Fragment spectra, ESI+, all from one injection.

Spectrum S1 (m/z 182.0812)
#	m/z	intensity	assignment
1	119.050	15	C8H7O+ (loss of CH5NO2)
2	123.043	18	C7H7O2+ (loss of C2H5NO)
3	130.089	3
4	136.076	79	C8H10NO+ (loss of CH2O2)
5	137.078	6
6	147.043	5	C9H7O2+ (loss of H2O + NH3)
7	165.055	38	C9H9O3+ (loss of NH3)
8	166.058	6
9	182.082	100	precursor
Identity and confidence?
Formula C9H11NO3, ion [M+H]+. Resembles Tyrosine (NC(Cc1ccc(O)cc1)C(=O)O) but not peak for peak; possibly an isomer. Class: Organic acids and derivatives > Carboxylic acids and derivatives. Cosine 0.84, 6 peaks. Retention time: 19 s.

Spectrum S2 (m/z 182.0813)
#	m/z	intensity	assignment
1	113.961	5
2	119.050	20	C8H7O+ (loss of CH5NO2)
3	123.044	38	C7H7O2+ (loss of C2H5NO)
4	124.045	7
5	136.076	100	C8H10NO+ tyrosine immonium
6	137.078	6
7	147.044	13	C9H7O2+ (loss of H2O + NH3)
8	159.969	18
9	165.031	7
10	165.054	44	C9H9O3+ (loss of NH3)
11	166.053	10
12	182.081	97	precursor
Annotation?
Tyrosine, NC(Cc1ccc(O)cc1)C(=O)O; C9H11NO3, [M+H]+. No standard was run. Class: Carboxylic acids and derivatives. Retention time: 22 s.
Candidates for C9H11NO3 [M+H]+, with the chance of each: Tyrosine, NC(Cc1ccc(O)cc1)C(=O)O 0.91; not listed 0.09

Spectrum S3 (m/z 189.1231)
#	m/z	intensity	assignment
1	86.095	12	C5H12N+
2	98.965	4
3	118.087	45	C5H12NO2+ (loss of C3H5NO)
4	119.091	5
5	126.051	5
6	130.050	16	C5H8NO3+ (loss of C3H9N)
7	134.018	7
8	141.960	9
9	143.119	16	C7H15N2O+ (loss of CH2O2)
10	144.104	7
11	147.112	7	C6H15N2O2+ (loss of C2H2O)
12	158.083	6	C7H12NO3+ (loss of CH5N)
13	165.107	6
14	189.124	100	precursor
What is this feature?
Ion C8H17N2O3+, likely [M+H]+ of C8H16N2O3; structure open. Class: Carboxylic acids and derivatives. Retention time: 23 s.
Candidates for C8H16N2O3 [M+H]+, with the chance of each: 2-(3-aminopropanoylamino)-3-methylbutanoic acid, CC(C)C(NC(=O)CCN)C(=O)O 0.18; Ala-Val, CC(N)C(=O)NC(C(=O)O)C(C)C 0.04; not listed 0.78

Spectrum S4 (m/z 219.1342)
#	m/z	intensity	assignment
1	85.041	7
2	86.097	76	C5H12N+
3	90.059	14
4	114.054	7	C5H8NO2+
5	118.088	13
6	133.027	10
7	143.998	8
8	156.069	8
9	162.003	8
10	173.129	27	C8H17N2O2+ (loss of CH2O2)
11	194.990	7
12	197.061	7
13	201.121	11
14	219.135	100	precursor
Best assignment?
Ion C9H19N2O4+, likely [M+H]+ of C9H18N2O4; structure open. Class: Carboxylic acids and derivatives. Retention time: 28 s.

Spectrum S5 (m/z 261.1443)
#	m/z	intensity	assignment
1	84.044	17	C4H6NO+
2	86.098	25	C5H12N+
3	101.068	7
4	102.057	10
5	129.068	13
6	132.102	31	C6H14NO2+
7	143.116	9
8	171.113	13	C8H15N2O2+ (loss of C3H6O3)
9	197.128	41	C10H17N2O2+ (loss of CH2O2 + H2O)
10	198.111	7
11	225.124	7	C11H17N2O3+ (loss of 2 H2O)
12	242.150	19
13	243.134	100	C11H19N2O4+ (loss of H2O)
14	244.142	9
Best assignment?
Ion C11H21N2O5+, likely [M+H]+ of C11H20N2O5; structure open. Class: Carboxylic acids and derivatives. Retention time: 59 s.
Candidates for C11H20N2O5 [M+H]+, with the chance of each: Glu-Leu, CC(C)CC(NC(=O)C(N)CCC(=O)O)C(=O)O 0.17; glutamylisoleucine, CCC(C)C(NC(=O)C(N)CCC(=O)O)C(=O)O 0.14; gamma-Glutamylleucine, CC(C)CC(NC(=O)CCC(N)C(=O)O)C(=O)O 0.05; not listed 0.64

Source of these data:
Species: Mus musculus
Mass spectrometer: Bruker impact HD (Q-TOF)
Preparation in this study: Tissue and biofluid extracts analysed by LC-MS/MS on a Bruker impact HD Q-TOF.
Sample metadata: time: embryonic day 17.5; treatment: poly(I:C) (maternal immune stimulation)
Dataset: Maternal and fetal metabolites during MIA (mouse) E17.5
